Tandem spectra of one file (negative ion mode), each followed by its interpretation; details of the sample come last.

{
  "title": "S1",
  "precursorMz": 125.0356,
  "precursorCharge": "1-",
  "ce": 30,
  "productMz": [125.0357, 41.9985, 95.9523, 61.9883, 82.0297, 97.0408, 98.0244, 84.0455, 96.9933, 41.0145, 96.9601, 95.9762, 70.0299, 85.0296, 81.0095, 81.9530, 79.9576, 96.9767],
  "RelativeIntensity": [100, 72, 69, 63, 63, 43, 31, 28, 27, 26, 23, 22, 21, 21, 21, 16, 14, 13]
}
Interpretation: The ion is C5H5N2O2-. RT = 9.2 min.
Annotated peaks: 125.0357 C5H5N2O2- precursor; 98.0244 C4H4NO2- (HCN lost); 97.0408 C4H5N2O- (CO lost); 85.0296 C4H5O2- (CN2 lost); 82.0297 C4H4NO- (HNCO lost); 81.0095 C3HN2O- (C2H4O lost); 70.0299 C3H4NO- (C2HNO lost); 41.9985 CNO- (C4H5NO lost)

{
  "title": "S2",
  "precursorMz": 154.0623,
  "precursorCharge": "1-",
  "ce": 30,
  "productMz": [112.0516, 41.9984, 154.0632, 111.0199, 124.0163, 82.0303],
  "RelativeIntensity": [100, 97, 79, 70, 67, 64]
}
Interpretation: The ion is C6H8N3O2-. RT = 9.1 min.
Annotated peaks: 154.0632 C6H8N3O2- precursor; 112.0516 C4H6N3O- (C2H2O lost); 111.0199 C4H3N2O2- (C2H5N lost); 82.0303 C4H4NO- (C2H4N2O lost); 41.9984 CNO-

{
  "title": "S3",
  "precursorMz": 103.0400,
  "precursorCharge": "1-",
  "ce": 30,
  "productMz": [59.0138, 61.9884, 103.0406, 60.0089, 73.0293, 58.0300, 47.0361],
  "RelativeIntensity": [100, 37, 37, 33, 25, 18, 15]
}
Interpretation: The ion is C4H7O3-. RT = 9.3 min.
Annotated peaks: 103.0406 C4H7O3- precursor; 73.0293 C3H5O2- (CH2O lost); 59.0138 C2H3O2- (C2H4O lost)

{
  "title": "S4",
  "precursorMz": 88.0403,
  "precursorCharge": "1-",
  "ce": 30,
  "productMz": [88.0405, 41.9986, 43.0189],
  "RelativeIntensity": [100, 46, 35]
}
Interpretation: The ion is C3H6NO2-. RT = 9.3 min.
Annotated peaks: 88.0405 C3H6NO2- precursor; 43.0189 C2H3O- (CH3NO lost); 41.9986 CNO- (C2H6O lost)

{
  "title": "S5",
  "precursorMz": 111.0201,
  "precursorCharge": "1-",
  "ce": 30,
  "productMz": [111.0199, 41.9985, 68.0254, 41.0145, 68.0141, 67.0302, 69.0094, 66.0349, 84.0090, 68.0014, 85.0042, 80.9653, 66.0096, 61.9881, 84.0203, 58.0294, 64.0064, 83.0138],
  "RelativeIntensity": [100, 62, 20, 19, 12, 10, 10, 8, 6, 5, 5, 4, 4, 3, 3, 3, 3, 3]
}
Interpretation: Ion C4H3N2O2-, likely [M-H]- of C4H4N2O2; structure open. RT = 9.2 min.
Annotated peaks: 111.0199 C4H3N2O2- precursor; 85.0042 C2HN2O2- (C2H2 lost); 84.0090 C3H2NO2- (HCN lost); 69.0094 C2HN2O- (C2H2O lost); 68.0141 C3H2NO- (HNCO lost); 67.0302 C3H3N2- (CO2 lost); 41.9985 CNO- (C3H3NO lost)
Possible structures for C4H4N2O2 [M-H]- (probability): Uracil, O=c1cc[nH]c(=O)[nH]1: 6%; 4-hydroxy-1H-pyrimidin-6-one, O=c1cc(O)nc[nH]1: 6%; not listed: 88%

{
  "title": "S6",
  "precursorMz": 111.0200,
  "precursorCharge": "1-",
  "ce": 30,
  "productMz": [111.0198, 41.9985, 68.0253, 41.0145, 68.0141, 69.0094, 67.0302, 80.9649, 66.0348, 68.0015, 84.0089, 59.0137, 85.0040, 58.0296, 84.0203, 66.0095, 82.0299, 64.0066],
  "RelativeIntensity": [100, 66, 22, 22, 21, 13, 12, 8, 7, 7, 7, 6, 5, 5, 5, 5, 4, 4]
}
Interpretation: The ion is C4H3N2O2-. RT = 9.3 min.
Annotated peaks: 111.0198 C4H3N2O2- precursor; 85.0040 C2HN2O2- (C2H2 lost); 84.0089 C3H2NO2- (HCN lost); 69.0094 C2HN2O- (C2H2O lost); 68.0141 C3H2NO- (HNCO lost); 67.0302 C3H3N2- (CO2 lost); 41.9985 CNO- (C3H3NO lost)

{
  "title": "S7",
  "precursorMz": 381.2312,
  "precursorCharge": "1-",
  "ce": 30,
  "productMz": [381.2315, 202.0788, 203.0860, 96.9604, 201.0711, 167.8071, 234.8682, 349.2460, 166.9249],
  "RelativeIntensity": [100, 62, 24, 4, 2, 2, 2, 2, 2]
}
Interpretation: Unassigned. RT = 9.2 min

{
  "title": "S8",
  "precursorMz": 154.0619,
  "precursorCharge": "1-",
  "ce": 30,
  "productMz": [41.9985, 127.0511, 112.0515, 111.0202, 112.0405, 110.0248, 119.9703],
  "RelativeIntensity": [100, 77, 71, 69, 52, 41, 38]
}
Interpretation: The ion is C6H8N3O2-. RT = 9.2 min.
Annotated peaks: 127.0511 C5H7N2O2- (HCN lost); 112.0515 C4H6N3O- (C2H2O lost); 112.0405 C5H6NO2- (CH2N2 lost); 111.0202 C4H3N2O2- (C2H5N lost); 110.0248 C5H4NO2- (CH4N2 lost); 41.9985 CNO-

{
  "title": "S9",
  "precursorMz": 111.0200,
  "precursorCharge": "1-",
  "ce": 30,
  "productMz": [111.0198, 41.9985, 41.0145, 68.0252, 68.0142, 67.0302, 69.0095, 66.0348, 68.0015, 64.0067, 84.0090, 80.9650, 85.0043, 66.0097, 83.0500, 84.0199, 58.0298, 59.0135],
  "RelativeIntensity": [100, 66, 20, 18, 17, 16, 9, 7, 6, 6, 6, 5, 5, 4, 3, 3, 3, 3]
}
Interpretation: The ion is C4H3N2O2-. RT = 9.2 min.
Annotated peaks: 111.0198 C4H3N2O2- precursor; 85.0043 C2HN2O2- (C2H2 lost); 84.0090 C3H2NO2- (HCN lost); 69.0095 C2HN2O- (C2H2O lost); 68.0142 C3H2NO- (HNCO lost); 67.0302 C3H3N2- (CO2 lost); 41.9985 CNO- (C3H3NO lost)

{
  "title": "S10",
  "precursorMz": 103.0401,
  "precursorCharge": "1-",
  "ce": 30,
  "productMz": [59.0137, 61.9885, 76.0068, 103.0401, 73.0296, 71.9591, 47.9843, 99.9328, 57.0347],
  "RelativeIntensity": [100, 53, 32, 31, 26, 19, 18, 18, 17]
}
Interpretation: The ion is C4H7O3-. RT = 9.2 min.
Annotated peaks: 103.0401 C4H7O3- precursor; 73.0296 C3H5O2- (CH2O lost); 59.0137 C2H3O2- (C2H4O lost); 57.0347 C3H5O- (CH2O2 lost)

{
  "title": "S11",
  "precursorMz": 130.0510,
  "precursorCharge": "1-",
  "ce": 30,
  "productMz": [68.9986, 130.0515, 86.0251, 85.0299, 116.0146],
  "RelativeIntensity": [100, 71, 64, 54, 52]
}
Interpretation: The ion is C5H8NO3-. RT = 9.1 min.
Annotated peaks: 130.0515 C5H8NO3- precursor; 86.0251 C3H4NO2- (C2H4O lost); 85.0299 C4H5O2- (CH3NO lost); 68.9986 C3HO2- (C2H7NO lost)

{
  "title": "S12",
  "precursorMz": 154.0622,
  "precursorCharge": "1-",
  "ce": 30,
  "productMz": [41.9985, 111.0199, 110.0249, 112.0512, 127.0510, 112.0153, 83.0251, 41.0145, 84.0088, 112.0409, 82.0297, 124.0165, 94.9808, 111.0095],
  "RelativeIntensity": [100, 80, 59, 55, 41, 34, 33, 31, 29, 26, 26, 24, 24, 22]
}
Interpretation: The ion is C6H8N3O2-. RT = 9.3 min.
Annotated peaks: 127.0510 C5H7N2O2- (HCN lost); 112.0512 C4H6N3O- (C2H2O lost); 112.0409 C5H6NO2- (CH2N2 lost); 112.0153 C3H2N3O2- (C3H6 lost); 111.0199 C4H3N2O2- (C2H5N lost); 110.0249 C5H4NO2- (CH4N2 lost); 84.0088 C3H2NO2- (C3H6N2 lost); 83.0251 C3H3N2O- (C3H5NO lost); 82.0297 C4H4NO- (C2H4N2O lost); 41.9985 CNO-

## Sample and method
Mass spectrometer: Thermo Orbitrap Exploris 120
Run type: pooled QC
Sample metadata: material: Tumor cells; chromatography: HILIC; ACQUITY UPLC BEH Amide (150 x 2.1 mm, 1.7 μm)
Study: Comparative Untargeted Metabolomics of TIGAR-Knockout and Control HT29 CL.16E Cells
Repository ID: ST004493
